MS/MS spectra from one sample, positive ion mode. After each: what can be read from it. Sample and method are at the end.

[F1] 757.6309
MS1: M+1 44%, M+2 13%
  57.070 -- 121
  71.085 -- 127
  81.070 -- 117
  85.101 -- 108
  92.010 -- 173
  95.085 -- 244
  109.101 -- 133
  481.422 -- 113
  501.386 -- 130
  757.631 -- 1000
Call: Best ion formula, uncertain: C46H86NaO6+. Retention 23.7 min. CE 30.
Annotated peaks: 57.070 C4H9+; 71.085 C5H11+; 81.070 C6H9+; 85.101 C6H13+; 95.085 C7H11+; 109.101 C8H13+; 481.422 C28H58NaO4+; 757.631 precursor

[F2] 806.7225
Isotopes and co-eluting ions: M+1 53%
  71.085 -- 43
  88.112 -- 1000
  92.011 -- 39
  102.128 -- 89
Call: Composition C50H96NO6+; not identified further. Retention 22.9 min. CE 30.
Annotated peaks: 71.085 C5H11+

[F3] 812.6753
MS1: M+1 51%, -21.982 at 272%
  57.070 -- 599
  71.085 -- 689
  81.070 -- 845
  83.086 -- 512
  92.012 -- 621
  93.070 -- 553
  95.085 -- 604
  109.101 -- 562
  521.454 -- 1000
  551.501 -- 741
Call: C51H90NO6+; most likely C51H86O6 as [M+NH4]+. No structure assigned. Retention 22.9 min. CE 30.
Annotated peaks: 57.070 C4H9+; 71.085 C5H11+; 81.070 C6H9+; 83.086 C6H11+; 93.070 C7H9+; 95.085 C7H11+; 109.101 C8H13+; 521.454 C33H61O4+; 551.501 C35H67O4+

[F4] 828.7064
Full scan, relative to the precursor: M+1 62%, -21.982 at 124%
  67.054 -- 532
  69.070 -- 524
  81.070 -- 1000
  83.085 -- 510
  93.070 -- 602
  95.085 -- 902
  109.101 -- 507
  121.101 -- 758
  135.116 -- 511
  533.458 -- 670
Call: Composition C52H94NO6+; not identified further. Retention 23.6 min. CE 30.
Annotated peaks: 67.054 C5H7+; 69.070 C5H9+; 81.070 C6H9+; 83.085 C6H11+; 93.070 C7H9+; 95.085 C7H11+; 109.101 C8H13+; 121.101 C9H13+; 135.116 C10H15+

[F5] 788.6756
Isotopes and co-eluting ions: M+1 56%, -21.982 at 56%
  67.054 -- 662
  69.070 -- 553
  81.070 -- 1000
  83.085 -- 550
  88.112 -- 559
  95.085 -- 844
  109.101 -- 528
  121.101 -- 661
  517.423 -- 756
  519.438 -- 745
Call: Composition C49H90NO6+; not identified further. Retention 23.1 min. CE 30.
Annotated peaks: 67.054 C5H7+; 69.070 C5H9+; 81.070 C6H9+; 83.085 C6H11+; 95.085 C7H11+; 109.101 C8H13+; 121.101 C9H13+; 517.423 C33H57O4+; 519.438 C33H59O4+

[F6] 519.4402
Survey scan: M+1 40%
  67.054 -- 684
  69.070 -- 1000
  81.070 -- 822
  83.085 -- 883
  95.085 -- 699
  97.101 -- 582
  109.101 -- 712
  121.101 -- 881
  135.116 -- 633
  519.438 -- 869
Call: Composition C33H59O4+; not identified further. Likely class: Glycerolipids. Retention 24.1 min. CE 30.
Annotated peaks: 67.054 C5H7+; 69.070 C5H9+; 81.070 C6H9+; 83.085 C6H11+; 95.085 C7H11+; 97.101 C7H13+; 109.101 C8H13+; 121.101 C9H13+; 135.116 C10H15+; 519.438 precursor

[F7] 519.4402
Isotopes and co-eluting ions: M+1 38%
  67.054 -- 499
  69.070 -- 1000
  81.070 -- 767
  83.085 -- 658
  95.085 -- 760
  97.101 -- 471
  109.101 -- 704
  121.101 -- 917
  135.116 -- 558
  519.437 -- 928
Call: Composition C33H59O4+; not identified further. May be an in-source fragment. Retention 23.4 min. CE 30.
Annotated peaks: 67.054 C5H7+; 69.070 C5H9+; 81.070 C6H9+; 83.085 C6H11+; 95.085 C7H11+; 97.101 C7H13+; 109.101 C8H13+; 121.101 C9H13+; 135.116 C10H15+; 519.437 precursor

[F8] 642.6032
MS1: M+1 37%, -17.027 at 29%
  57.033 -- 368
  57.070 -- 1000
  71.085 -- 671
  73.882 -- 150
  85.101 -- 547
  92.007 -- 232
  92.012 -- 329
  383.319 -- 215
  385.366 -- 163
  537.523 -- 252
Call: Composition C39H80NO5+; not identified further. Retention 23.6 min. CE 30.
Annotated peaks: 57.033 C3H5O+; 57.070 C4H9+; 71.085 C5H11+; 85.101 C6H13+; 385.366 C24H49O3+; 537.523 C35H69O3+

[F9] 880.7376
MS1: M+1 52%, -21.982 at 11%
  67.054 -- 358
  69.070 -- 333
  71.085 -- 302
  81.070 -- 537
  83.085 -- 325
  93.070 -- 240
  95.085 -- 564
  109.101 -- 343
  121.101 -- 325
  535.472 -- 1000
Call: Level 3: TG 53:7 | C56H94O6 | [M+NH4]+. Sum composition; the individual chains are not resolved. Retention 24.0 min. CE 30.
Annotated peaks: 67.054 C5H7+; 69.070 C5H9+; 71.085 C5H11+; 81.070 C6H9+; 83.085 C6H11+; 93.070 C7H9+; 95.085 C7H11+; 109.101 C8H13+; 121.101 C9H13+; 535.472 C34H63O4+

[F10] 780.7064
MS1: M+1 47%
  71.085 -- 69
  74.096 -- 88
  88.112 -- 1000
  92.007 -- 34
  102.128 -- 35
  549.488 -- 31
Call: Composition C48H94NO6+; not identified further. Retention 23.0 min. CE 30.
Annotated peaks: 71.085 C5H11+

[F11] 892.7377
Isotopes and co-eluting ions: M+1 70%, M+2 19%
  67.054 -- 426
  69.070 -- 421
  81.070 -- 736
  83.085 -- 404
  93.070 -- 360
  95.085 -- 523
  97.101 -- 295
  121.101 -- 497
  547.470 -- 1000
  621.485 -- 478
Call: Lipid: TG 54:8 (C57H94O6, [M+NH4]+). Retention 23.8 min. CE 30.
Annotated peaks: 67.054 C5H7+; 69.070 C5H9+; 81.070 C6H9+; 83.085 C6H11+; 93.070 C7H9+; 95.085 C7H11+; 97.101 C7H13+; 121.101 C9H13+; 547.470 C35H63O4+; 621.485 C41H65O4+

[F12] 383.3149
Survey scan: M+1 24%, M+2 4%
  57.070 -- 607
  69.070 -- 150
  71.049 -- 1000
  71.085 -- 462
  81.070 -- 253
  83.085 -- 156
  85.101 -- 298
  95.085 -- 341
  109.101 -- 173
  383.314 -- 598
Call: Composition C23H43O4+; not identified further. May be an in-source fragment. Retention 22.6 min. CE 30.
Annotated peaks: 57.070 C4H9+; 69.070 C5H9+; 71.049 C4H7O+; 71.085 C5H11+; 81.070 C6H9+; 83.085 C6H11+; 85.101 C6H13+; 95.085 C7H11+; 109.101 C8H13+; 383.314 precursor

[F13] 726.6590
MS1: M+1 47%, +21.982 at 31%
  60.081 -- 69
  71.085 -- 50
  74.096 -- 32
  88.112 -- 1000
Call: Best ion formula, uncertain: C44H88NO6+. Retention 22.6 min. CE 30.
Annotated peaks: 60.081 C3H10N+; 71.085 C5H11+; 88.112 C5H14N+

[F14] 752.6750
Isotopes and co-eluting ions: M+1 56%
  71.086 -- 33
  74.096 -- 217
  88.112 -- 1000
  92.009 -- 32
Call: Best ion formula, uncertain: C46H90NO6+. Retention 22.6 min. CE 30.

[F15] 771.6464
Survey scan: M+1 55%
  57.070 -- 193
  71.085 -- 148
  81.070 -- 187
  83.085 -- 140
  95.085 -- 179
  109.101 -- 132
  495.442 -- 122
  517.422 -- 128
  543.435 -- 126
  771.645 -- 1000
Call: Best ion formula, uncertain: C47H88NaO6+. Retention 24.0 min. CE 30.
Annotated peaks: 57.070 C4H9+; 71.085 C5H11+; 81.070 C6H9+; 83.085 C6H11+; 95.085 C7H11+; 109.101 C8H13+; 517.422 C31H58NaO4+; 543.435 C33H60NaO4+; 771.645 precursor

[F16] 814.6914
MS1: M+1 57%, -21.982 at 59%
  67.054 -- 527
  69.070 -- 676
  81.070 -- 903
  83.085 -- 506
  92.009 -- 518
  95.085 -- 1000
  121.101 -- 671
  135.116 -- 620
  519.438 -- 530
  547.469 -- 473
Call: Best ion formula, uncertain: C51H92NO6+. Retention 23.3 min. CE 30.
Annotated peaks: 67.054 C5H7+; 69.070 C5H9+; 81.070 C6H9+; 83.085 C6H11+; 95.085 C7H11+; 121.101 C9H13+; 135.116 C10H15+; 519.438 C33H59O4+; 547.469 C35H63O4+

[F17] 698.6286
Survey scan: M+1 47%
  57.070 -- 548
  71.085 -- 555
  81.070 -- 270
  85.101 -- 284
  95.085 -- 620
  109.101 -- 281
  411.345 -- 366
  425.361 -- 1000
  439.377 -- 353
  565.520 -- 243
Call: Composition C42H84NO6+; not identified further. Retention 23.3 min. CE 30.
Annotated peaks: 57.070 C4H9+; 71.085 C5H11+; 81.070 C6H9+; 85.101 C6H13+; 95.085 C7H11+; 109.101 C8H13+; 411.345 C25H47O4+; 425.361 C26H49O4+; 439.377 C27H51O4+; 565.520 C39H67NO+•

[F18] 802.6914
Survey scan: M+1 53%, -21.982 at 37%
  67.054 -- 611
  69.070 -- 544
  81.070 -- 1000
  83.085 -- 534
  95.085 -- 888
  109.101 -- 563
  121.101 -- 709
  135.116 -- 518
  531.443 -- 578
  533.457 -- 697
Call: [M+NH4]+ of TG 47:4, C50H88O6 (rule-based lipid annotation). Retention 23.4 min. CE 30.
Annotated peaks: 67.054 C5H7+; 69.070 C5H9+; 81.070 C6H9+; 83.085 C6H11+; 95.085 C7H11+; 109.101 C8H13+; 121.101 C9H13+; 135.116 C10H15+; 533.457 C34H61O4+

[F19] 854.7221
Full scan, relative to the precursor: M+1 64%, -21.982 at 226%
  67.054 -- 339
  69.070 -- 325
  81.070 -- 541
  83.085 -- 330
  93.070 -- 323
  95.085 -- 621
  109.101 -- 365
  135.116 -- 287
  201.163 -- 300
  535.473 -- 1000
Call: Best ion formula, uncertain: C54H96NO6+. Retention 23.8 min. CE 30.
Annotated peaks: 67.054 C5H7+; 69.070 C5H9+; 81.070 C6H9+; 83.085 C6H11+; 93.070 C7H9+; 95.085 C7H11+; 109.101 C8H13+; 135.116 C10H15+; 201.163 C15H21+; 535.473 C34H63O4+

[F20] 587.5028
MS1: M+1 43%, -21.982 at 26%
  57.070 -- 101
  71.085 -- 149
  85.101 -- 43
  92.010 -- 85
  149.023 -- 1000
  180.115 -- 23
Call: Composition C38H67O4+; not identified further. Likely class: Benzene and substituted derivatives. Retention 23.2 min. CE 30.
Annotated peaks: 57.070 C4H9+; 71.085 C5H11+; 85.101 C6H13+; 149.023 C8H5O3+

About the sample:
Organism: Mus musculus
Mass spectrometer: Thermo Q Exactive Orbitrap
This injection: strain: 3T3-L1; genotype: wild type; time: 96 h; dose: 100 uM; material: differentiated adipocytes (cultured cells); treatment: branched-chain fatty acid mix (iso-FA 16:0, iso-FA 17:0, anteiso-FA 17:0)
Data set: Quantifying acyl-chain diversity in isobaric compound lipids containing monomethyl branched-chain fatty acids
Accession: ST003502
